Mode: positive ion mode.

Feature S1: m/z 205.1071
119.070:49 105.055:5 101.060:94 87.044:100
Likely formula C9H16O5 ([M+H]+, ion C9H17O5+). Confidence 0.99. Eluted at 2.6 min.
Peak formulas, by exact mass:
- 87.044 C4H7O2+
- 101.060 C5H9O2+
- 105.055 C4H9O3+
- 119.070 C5H11O3+

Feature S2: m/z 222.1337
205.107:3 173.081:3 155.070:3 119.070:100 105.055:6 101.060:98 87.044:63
Composition C9H20NO5+; not identified further. Confidence 1.00. Eluted at 2.5 min.
Peak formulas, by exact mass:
- 87.044 C4H7O2+
- 101.060 C5H9O2+
- 105.055 C4H9O3+
- 119.070 C5H11O3+

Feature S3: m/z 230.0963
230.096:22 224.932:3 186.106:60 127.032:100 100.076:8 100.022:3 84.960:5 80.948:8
C9H15N3O2S, seen as [M+H]+. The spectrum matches Ergothioneine, C[N+](C)(C)C(Cc1c[nH]c(=S)[nH]1)C(=O)[O-] (MSI level 2). (Organic acids and derivatives > Carboxylic acids and derivatives). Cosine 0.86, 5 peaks. Eluted at 0.4 min.
Peak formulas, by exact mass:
- 100.022 C4H6NS+
- 127.032 C5H7N2S+
- 186.106 C8H16N3S+
- 230.096 C9H16N3O2S+ (precursor)

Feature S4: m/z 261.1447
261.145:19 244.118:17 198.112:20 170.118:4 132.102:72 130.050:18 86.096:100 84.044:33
[M+H]+ of gamma-Glutamylleucine (C11H20N2O5); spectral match. CC(C)CC(NC(=O)CCC(N)C(=O)O)C(=O)O Regioisomers cannot be ruled out by MS2. Compound class: Organic acids and derivatives > Carboxylic acids and derivatives. Eluted at 1.1 min.
Peak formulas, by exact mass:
- 84.044 C4H6NO+
- 86.096 C5H12N+
- 130.050 C5H8NO3+
- 132.102 C6H14NO2+
- 170.118 C9H16NO2+
- 198.112 C10H16NO3+
- 244.118 C11H18NO5+
- 261.145 C11H21N2O5+ (precursor)

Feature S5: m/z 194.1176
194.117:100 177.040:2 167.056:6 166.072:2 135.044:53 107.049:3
Composition C11H16NO2+; not identified further. Confidence 0.99. Eluted at 0.7 min.
Peak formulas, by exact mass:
- 107.049 C7H7O+
- 135.044 C8H7O2+
- 194.117 C11H16NO2+ (precursor)

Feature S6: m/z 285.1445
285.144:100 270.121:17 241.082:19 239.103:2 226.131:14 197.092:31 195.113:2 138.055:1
[M+H]+ of Palythene (C13H20N2O5); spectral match. CC=CNC1=C(OC)C(=NCC(=O)O)CC(O)(CO)C1 Could also be CCC=NC1=C(OC)C(=NCC(=O)O)CC(O)(CO)C1. Compound class: Organic acids and derivatives > Carboxylic acids and derivatives. Eluted at 0.5 min.
Peak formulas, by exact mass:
- 138.055 C7H8NO2+
- 195.113 C10H15N2O2+
- 197.092 C9H13N2O3+
- 226.131 C11H18N2O3+•
- 239.103 C11H15N2O4+
- 241.082 C10H13N2O5+
- 270.121 C12H18N2O5+•
- 285.144 C13H21N2O5+ (precursor)

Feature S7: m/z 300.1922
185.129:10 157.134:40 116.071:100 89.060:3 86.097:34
Likely formula C14H25N3O4 ([M+H]+, ion C14H26N3O4+). Class: Carboxylic acids and derivatives. Confidence 1.00. Eluted at 1.9 min.
Possible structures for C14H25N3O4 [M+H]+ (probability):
- Ala-Ile-Pro, CCC(C)C(NC(=O)C(C)N)C(=O)N1CCCC1C(=O)O (0.11)
- Ala-Leu-Pro, CC(C)CC(NC(=O)C(C)N)C(=O)N1CCCC1C(=O)O (0.09)
- none of these (0.80)
Peak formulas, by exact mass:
- 86.097 C5H12N+
- 116.071 C5H10NO2+
- 157.134 C8H17N2O+
- 185.129 C9H17N2O2+

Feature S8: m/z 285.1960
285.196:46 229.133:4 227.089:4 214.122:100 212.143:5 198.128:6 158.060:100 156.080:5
Likely formula C18H24N2O ([M+H]+, ion C18H25N2O+). Confidence 0.90. Eluted at 2.6 min.
Peak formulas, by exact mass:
- 156.080 C11H10N+
- 158.060 C10H8NO+
- 198.128 C14H16N+
- 212.143 C15H18N+
- 214.122 C14H16NO+
- 229.133 C14H17N2O+
- 285.196 C18H25N2O+ (precursor)

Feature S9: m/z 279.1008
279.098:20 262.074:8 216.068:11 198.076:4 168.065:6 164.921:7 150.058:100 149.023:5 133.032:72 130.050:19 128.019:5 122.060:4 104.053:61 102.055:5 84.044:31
Neutral formula C10H18N2O5S ([M+H]+); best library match gamma-Glutamylmethionine, SMILES O=C(O)C(CCSC)NC(=O)CCC(N)C(=O)O. Class: Carboxylic acids and derivatives. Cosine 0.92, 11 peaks. Eluted at 0.5 min.
Peak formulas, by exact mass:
- 84.044 C4H6NO+
- 102.055 C4H8NO2+
- 104.053 C4H10NS+
- 122.060 C7H8NO+
- 130.050 C5H8NO3+
- 133.032 C5H9O2S+
- 150.058 C5H12NO2S+
- 168.065 C8H10NO3+
- 216.068 C9H14NO3S+
- 262.074 C10H16NO5S+
- 279.098 C10H19N2O5S+ (precursor)

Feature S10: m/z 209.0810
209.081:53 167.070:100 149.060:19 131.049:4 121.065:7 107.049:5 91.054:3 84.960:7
Composition C11H13O4+; not identified further. Confidence 0.92. Eluted at 2.4 min.
Peak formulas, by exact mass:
- 107.049 C7H7O+
- 121.065 C8H9O+
- 149.060 C9H9O2+
- 167.070 C9H11O3+
- 209.081 C11H13O4+ (precursor)

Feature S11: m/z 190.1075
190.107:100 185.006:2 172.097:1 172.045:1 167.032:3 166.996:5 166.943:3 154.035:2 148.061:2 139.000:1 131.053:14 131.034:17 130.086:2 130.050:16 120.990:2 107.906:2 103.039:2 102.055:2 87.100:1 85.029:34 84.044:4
Composition C8H16NO4+; not identified further. Confidence 1.00. Eluted at 0.4 min.
Peak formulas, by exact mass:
- 84.044 C4H6NO+
- 85.029 C4H5O2+
- 102.055 C4H8NO2+
- 103.039 C4H7O3+
- 130.050 C5H8NO3+
- 130.086 C6H12NO2+
- 131.034 C5H7O4+
- 148.061 C5H10NO4+
- 190.107 C8H16NO4+ (precursor)

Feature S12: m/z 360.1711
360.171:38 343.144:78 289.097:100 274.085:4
Best ion formula, uncertain: C22H22N3O2+. Confidence 0.74. Eluted at 2.5 min.
Peak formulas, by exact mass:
- 274.085 C18H12NO2+
- 289.097 C18H13N2O2+
- 343.144 C22H19N2O2+
- 360.171 C22H22N3O2+ (precursor)

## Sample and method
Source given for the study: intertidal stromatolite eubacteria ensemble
Acquired on: Q Exactive
Study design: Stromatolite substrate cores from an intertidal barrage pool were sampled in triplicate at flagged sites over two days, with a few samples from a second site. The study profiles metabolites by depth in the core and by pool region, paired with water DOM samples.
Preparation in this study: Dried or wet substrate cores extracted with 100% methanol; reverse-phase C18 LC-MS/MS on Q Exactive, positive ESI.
Core depth: top
Method: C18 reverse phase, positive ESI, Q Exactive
Extract: methanol (100%)
Material: stromatolite substrate core
Study: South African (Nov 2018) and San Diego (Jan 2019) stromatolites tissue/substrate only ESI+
